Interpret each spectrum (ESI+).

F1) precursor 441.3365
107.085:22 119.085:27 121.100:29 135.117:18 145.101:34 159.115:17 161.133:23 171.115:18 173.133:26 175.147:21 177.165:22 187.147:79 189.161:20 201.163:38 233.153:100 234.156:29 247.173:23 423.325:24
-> Composition C29H45O3+; not identified further. Confidence 1.00. Eluted at 363 s.

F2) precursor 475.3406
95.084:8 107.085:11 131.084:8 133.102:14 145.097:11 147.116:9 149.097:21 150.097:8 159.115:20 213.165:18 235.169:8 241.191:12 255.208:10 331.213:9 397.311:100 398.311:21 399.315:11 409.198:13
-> Composition C29H47O5+; not identified further. Confidence 0.96. Eluted at 385 s.

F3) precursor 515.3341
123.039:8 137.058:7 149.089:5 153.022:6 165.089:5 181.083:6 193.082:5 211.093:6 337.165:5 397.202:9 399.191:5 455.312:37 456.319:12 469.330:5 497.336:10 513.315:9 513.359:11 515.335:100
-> Not annotated. Eluted at 386 s.

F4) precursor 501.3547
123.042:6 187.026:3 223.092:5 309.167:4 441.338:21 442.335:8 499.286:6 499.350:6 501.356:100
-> Not annotated. Eluted at 396 s.

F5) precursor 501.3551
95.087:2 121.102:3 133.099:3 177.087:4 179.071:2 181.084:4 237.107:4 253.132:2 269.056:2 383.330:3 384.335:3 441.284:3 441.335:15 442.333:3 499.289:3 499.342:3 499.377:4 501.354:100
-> Unknown. Eluted at 397 s.

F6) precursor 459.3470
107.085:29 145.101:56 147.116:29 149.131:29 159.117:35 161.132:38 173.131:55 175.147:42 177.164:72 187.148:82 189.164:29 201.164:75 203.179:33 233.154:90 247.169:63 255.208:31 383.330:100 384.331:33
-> Likely formula C29H46O4 ([M+H]+, ion C29H47O4+). Class: Prenol lipids. Confidence 0.95. Eluted at 397 s.

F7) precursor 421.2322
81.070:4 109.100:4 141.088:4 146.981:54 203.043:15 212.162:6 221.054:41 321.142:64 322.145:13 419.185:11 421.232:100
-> Likely formula C18H39O7P ([M+Na]+, ion C18H39NaO7P+). Class: Organic phosphoric acids and derivatives. Confidence 0.98. Eluted at 404 s.
Chance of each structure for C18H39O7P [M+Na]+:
  Tri(butoxyethyl)phosphate, CCCCOCCOP(=O)(OCCOCCCC)OCCOCCCC, p=17%
  other, p=83%

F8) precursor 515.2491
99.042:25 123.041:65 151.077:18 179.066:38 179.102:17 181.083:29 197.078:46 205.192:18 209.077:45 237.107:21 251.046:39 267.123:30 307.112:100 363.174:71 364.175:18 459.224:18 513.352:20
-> Not annotated. Eluted at 482 s.

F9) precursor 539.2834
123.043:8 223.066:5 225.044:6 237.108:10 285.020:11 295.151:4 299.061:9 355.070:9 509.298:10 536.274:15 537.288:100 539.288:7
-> Unassigned. Eluted at 501 s.

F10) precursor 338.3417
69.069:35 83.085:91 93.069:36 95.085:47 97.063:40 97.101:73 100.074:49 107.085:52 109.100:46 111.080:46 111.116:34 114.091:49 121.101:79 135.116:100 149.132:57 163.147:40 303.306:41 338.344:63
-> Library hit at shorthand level: FA 22:1 amide | C22H43NO | [M+H]+. (fatty acid amide). Eluted at 546 s.

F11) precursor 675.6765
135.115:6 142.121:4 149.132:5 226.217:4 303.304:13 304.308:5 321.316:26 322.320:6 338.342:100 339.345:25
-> Composition C44H87N2O2+; not identified further. Class: Fatty Acyls. Confidence 0.99. Eluted at 549 s.

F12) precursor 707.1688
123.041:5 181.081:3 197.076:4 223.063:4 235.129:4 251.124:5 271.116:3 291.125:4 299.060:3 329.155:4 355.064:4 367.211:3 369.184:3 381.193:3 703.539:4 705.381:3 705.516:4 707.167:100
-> Not annotated. Eluted at 562 s.

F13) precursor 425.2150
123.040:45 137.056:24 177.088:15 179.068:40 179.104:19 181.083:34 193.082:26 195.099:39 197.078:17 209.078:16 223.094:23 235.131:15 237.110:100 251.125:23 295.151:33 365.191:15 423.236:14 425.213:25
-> Likely formula C20H34O8 ([M+Na]+, ion C20H34NaO8+). Confidence 0.91. Eluted at 635 s.

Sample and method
Sample origin: Ceratotherium simum simum
Acquired on: maXis
Preparation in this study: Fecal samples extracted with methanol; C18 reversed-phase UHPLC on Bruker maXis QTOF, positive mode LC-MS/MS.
Sample metadata: extract: methanol; material: feces; method: C18 UHPLC, Bruker maXis QTOF, positive mode
Project: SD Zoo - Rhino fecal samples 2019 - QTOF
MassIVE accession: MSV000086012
